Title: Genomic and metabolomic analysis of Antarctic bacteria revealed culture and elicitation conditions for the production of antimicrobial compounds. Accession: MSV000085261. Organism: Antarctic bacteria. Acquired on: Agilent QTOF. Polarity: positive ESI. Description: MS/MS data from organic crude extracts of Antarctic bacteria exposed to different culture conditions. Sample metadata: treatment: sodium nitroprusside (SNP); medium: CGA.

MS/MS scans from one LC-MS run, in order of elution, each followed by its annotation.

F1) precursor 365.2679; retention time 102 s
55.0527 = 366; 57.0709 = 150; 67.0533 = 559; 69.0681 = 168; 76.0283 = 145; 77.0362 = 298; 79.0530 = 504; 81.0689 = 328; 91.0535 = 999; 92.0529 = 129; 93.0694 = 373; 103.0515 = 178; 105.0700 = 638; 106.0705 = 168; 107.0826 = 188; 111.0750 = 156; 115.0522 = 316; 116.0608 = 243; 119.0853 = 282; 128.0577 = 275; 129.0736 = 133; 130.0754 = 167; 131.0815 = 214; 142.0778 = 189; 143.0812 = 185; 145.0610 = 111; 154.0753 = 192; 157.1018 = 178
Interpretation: Ion C22H37O4+, likely [M+H]+ of C22H36O4; structure open. Estimated probability 0.93.
Annotated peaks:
  m/z 157.1018 C12H13+
  m/z 119.0853 C9H11+
  m/z 115.0522 C9H7+
  m/z 105.0700 C8H9+
  m/z 93.0694 C7H9+
  m/z 91.0535 C7H7+
  m/z 81.0689 C6H9+
  m/z 79.0530 C6H7+
  m/z 69.0681 C5H9+
  m/z 67.0533 C5H7+
  m/z 57.0709 C4H9+
  m/z 55.0527 C4H7+

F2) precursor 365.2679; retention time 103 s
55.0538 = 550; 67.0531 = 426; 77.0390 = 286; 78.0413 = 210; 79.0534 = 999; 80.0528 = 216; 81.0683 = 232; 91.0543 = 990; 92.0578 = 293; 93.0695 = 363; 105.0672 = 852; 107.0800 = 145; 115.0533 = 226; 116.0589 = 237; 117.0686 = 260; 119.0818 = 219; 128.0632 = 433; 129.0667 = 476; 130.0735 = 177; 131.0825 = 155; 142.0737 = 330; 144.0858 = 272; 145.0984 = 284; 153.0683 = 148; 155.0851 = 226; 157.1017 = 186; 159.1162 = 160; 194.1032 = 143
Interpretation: Ion C22H37O4+, likely [M+H]+ of C22H36O4; structure open. Estimated probability 0.93.
Annotated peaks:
  m/z 159.1162 C12H15+
  m/z 157.1017 C12H13+
  m/z 155.0851 C12H11+
  m/z 153.0683 C12H9+
  m/z 117.0686 C9H9+
  m/z 115.0533 C9H7+
  m/z 93.0695 C7H9+
  m/z 91.0543 C7H7+
  m/z 81.0683 C6H9+
  m/z 79.0534 C6H7+
  m/z 77.0390 C6H5+
  m/z 67.0531 C5H7+
  m/z 55.0538 C4H7+

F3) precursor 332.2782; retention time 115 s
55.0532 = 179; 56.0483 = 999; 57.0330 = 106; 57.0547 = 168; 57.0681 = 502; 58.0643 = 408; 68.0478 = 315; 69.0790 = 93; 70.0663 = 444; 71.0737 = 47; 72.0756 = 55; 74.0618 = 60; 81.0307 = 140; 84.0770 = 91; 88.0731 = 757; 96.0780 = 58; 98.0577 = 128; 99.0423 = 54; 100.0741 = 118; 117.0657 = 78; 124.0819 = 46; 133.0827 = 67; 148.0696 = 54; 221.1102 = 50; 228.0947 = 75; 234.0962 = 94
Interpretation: Ion formula C18H38NO4+; adduct and structure open. Estimated probability 0.92.
Annotated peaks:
  m/z 100.0741 C5H10NO+
  m/z 99.0423 C5H7O2+
  m/z 70.0663 C4H8N+
  m/z 68.0478 C4H6N+
  m/z 58.0643 C3H8N+
  m/z 57.0681 C4H9+
  m/z 57.0330 C3H5O+
  m/z 56.0483 C3H6N+
  m/z 55.0532 C4H7+

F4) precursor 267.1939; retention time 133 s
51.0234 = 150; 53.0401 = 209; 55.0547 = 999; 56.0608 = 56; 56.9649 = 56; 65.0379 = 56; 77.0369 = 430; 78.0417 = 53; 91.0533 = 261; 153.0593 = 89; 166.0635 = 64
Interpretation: Ion formula C16H27O3+; adduct and structure open. Estimated probability 0.98.
Annotated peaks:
  m/z 91.0533 C7H7+
  m/z 77.0369 C6H5+
  m/z 65.0379 C5H5+
  m/z 55.0547 C4H7+
  m/z 51.0234 C4H3+

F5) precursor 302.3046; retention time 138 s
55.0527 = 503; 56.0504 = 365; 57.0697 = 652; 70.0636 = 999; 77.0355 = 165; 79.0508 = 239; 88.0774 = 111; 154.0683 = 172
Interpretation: Ion formula C18H40NO2+; adduct and structure open. Estimated probability 0.99.
Annotated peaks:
  m/z 70.0636 C4H8N+
  m/z 57.0697 C4H9+
  m/z 56.0504 C3H6N+
  m/z 55.0527 C4H7+

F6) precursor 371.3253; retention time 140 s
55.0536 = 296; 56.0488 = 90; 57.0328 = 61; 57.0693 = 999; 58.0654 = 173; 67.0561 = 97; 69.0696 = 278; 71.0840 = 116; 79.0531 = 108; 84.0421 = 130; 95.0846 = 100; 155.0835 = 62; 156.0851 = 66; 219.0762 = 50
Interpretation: Ion formula C21H43N2O3+; adduct and structure open. Estimated probability 0.99.
Annotated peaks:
  m/z 155.0835 C12H11+
  m/z 95.0846 C7H11+
  m/z 79.0531 C6H7+
  m/z 71.0840 C5H11+
  m/z 69.0696 C5H9+
  m/z 58.0654 C3H8N+
  m/z 57.0693 C4H9+
  m/z 57.0328 C3H5O+
  m/z 56.0488 C3H6N+
  m/z 55.0536 C4H7+

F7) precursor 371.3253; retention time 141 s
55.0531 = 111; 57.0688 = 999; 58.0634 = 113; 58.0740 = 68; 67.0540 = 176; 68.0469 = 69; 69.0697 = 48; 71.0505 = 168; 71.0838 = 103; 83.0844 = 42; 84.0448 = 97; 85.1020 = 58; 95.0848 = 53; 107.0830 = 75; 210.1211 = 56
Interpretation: Ion formula C21H43N2O3+; adduct and structure open. Estimated probability 0.99.
Annotated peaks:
  m/z 95.0848 C7H11+
  m/z 85.1020 C6H13+
  m/z 84.0448 C4H6NO+
  m/z 83.0844 C6H11+
  m/z 71.0838 C5H11+
  m/z 71.0505 C4H7O+
  m/z 69.0697 C5H9+
  m/z 67.0540 C5H7+
  m/z 58.0634 C3H8N+
  m/z 57.0688 C4H9+
  m/z 55.0531 C4H7+

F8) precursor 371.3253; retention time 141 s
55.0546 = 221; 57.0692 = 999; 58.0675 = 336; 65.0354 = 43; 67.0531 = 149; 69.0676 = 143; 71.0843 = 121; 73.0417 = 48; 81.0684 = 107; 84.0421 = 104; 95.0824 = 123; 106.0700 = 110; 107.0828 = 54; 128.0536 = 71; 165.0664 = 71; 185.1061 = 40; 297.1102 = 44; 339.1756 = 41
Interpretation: Ion formula C21H43N2O3+; adduct and structure open. Estimated probability 0.99.
Annotated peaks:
  m/z 81.0684 C6H9+
  m/z 71.0843 C5H11+
  m/z 67.0531 C5H7+
  m/z 57.0692 C4H9+
  m/z 55.0546 C4H7+

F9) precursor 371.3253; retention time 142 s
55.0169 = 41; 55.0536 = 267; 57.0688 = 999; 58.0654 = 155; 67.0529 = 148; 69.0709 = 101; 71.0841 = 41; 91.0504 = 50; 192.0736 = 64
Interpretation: Ion formula C21H43N2O3+; adduct and structure open. Estimated probability 0.99.
Annotated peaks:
  m/z 91.0504 C2H7N2O2+
  m/z 71.0841 C5H11+
  m/z 69.0709 C5H9+
  m/z 67.0529 C5H7+
  m/z 58.0654 C3H8N+
  m/z 57.0688 C4H9+
  m/z 55.0536 C4H7+
  m/z 55.0169 C3H3O+

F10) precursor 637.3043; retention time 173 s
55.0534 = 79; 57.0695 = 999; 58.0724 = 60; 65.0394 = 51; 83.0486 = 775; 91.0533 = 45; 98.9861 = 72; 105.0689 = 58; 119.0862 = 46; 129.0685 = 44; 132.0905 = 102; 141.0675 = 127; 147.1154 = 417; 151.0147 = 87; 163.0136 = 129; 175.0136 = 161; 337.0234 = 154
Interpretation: C23H46N6NaO13+ fits the precursor and fragments; [M+Na]+ of C23H46N6O13. Structure not assigned.
Annotated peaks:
  m/z 119.0862 C9H11+
  m/z 105.0689 C8H9+
  m/z 91.0533 C7H7+
  m/z 83.0486 C5H7O+
  m/z 65.0394 C5H5+
  m/z 57.0695 C4H9+
  m/z 55.0534 C4H7+

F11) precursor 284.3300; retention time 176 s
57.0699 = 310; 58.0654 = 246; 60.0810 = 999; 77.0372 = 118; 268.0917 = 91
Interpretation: Ion formula C19H42N+; adduct and structure open. Likely class: Organonitrogen compounds. Estimated probability 1.00.
Annotated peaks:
  m/z 60.0810 C3H10N+
  m/z 58.0654 C3H8N+
  m/z 57.0699 C4H9+

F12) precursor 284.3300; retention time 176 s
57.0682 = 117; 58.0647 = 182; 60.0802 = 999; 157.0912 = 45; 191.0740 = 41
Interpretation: Ion C19H42N+, likely [M]+ of C19H42N; structure open. Likely class: Organonitrogen compounds. Estimated probability 0.97.
Candidates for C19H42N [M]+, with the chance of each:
  cetrimonium, CCCCCCCCCCCCCCCC[N+](C)(C)C 0.17
  something else 0.83
Annotated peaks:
  m/z 60.0802 C3H10N+
  m/z 58.0647 C3H8N+
  m/z 57.0682 C4H9+

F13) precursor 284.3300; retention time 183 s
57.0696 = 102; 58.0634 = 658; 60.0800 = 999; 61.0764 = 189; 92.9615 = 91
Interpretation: Ion formula C19H42N+; adduct and structure open. Likely class: Organonitrogen compounds. Estimated probability 1.00.
Annotated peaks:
  m/z 60.0800 C3H10N+
  m/z 58.0634 C3H8N+
  m/z 57.0696 C4H9+

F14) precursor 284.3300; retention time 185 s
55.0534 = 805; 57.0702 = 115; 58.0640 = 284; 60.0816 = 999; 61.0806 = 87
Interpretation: Ion formula C19H42N+; adduct and structure open. Likely class: Organonitrogen compounds. Estimated probability 1.00.
Annotated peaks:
  m/z 60.0816 C3H10N+
  m/z 58.0640 C3H8N+
  m/z 57.0702 C4H9+
  m/z 55.0534 C4H7+

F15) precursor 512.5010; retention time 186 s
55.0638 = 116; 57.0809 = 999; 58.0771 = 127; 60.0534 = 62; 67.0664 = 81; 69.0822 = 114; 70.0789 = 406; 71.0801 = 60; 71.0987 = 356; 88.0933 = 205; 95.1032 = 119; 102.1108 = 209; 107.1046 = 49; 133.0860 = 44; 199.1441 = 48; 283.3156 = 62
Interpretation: No confident match or formula.

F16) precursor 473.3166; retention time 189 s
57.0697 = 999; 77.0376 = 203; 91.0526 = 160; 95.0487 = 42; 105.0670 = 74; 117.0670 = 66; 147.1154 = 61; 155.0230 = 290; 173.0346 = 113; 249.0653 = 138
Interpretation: Ion formula C29H46O3P+; adduct and structure open. Likely class: Benzene and substituted derivatives. Estimated probability 0.98.
Annotated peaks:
  m/z 249.0653 C13H14O3P+
  m/z 173.0346 C7H10O3P+
  m/z 147.1154 C11H15+
  m/z 91.0526 C7H7+
  m/z 77.0376 C6H5+
  m/z 57.0697 C4H9+

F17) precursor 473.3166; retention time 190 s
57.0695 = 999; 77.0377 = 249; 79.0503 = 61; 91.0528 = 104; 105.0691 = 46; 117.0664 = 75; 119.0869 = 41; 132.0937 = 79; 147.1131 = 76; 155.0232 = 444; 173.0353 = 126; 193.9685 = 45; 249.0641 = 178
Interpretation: Ion formula C29H46O3P+; adduct and structure open. Likely class: Benzene and substituted derivatives. Estimated probability 0.98.
Annotated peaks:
  m/z 249.0641 C13H14O3P+
  m/z 173.0353 C7H10O3P+
  m/z 105.0691 C8H9+
  m/z 91.0528 C7H7+
  m/z 77.0377 C6H5+
  m/z 57.0695 C4H9+

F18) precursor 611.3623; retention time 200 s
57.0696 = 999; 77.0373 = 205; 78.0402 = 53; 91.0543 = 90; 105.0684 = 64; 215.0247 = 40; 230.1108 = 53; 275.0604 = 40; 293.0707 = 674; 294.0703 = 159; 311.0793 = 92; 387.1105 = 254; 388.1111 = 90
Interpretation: Ion C40H52O3P+, likely [M+H]+ of C40H51O3P; structure open. Likely class: Benzene and substituted derivatives. Estimated probability 0.96.
Candidates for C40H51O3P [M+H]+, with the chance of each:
  CC(C)(C)c1ccc(OP(=O)(Oc2ccc(C(C)(C)C)cc2C(C)(C)C)c2ccc(-c3ccccc3)cc2)c(C(C)(C)C)c1 0.07
  CC(C)(C)c1ccc(OP(Oc2ccccc2-c2ccccc2)Oc2ccc(C(C)(C)C)cc2C(C)(C)C)c(C(C)(C)C)c1 (in silico) 0.05
  CC(C)(C)c1ccc(OP(Oc2ccc(-c3ccccc3)cc2)Oc2ccc(C(C)(C)C)cc2C(C)(C)C)c(C(C)(C)C)c1 (in silico) 0.03
  something else 0.85
Annotated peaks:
  m/z 387.1105 C24H20O3P+
  m/z 311.0793 C18H16O3P+
  m/z 105.0684 C8H9+
  m/z 91.0543 C7H7+
  m/z 77.0373 C6H5+
  m/z 57.0696 C4H9+

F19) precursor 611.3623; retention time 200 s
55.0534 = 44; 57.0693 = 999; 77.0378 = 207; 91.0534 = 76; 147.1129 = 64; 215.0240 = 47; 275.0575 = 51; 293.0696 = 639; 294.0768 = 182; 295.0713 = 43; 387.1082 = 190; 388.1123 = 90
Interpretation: Ion C40H52O3P+, likely [M+H]+ of C40H51O3P; structure open. Likely class: Benzene and substituted derivatives. Estimated probability 0.96.
Candidates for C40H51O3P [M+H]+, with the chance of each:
  CC(C)(C)c1ccc(OP(=O)(Oc2ccc(C(C)(C)C)cc2C(C)(C)C)c2ccc(-c3ccccc3)cc2)c(C(C)(C)C)c1 0.07
  CC(C)(C)c1ccc(OP(Oc2ccccc2-c2ccccc2)Oc2ccc(C(C)(C)C)cc2C(C)(C)C)c(C(C)(C)C)c1 (in silico) 0.05
  CC(C)(C)c1ccc(OP(Oc2ccc(-c3ccccc3)cc2)Oc2ccc(C(C)(C)C)cc2C(C)(C)C)c(C(C)(C)C)c1 (in silico) 0.03
  something else 0.85
Annotated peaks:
  m/z 91.0534 C7H7+
  m/z 77.0378 C6H5+
  m/z 57.0693 C4H9+
  m/z 55.0534 C4H7+
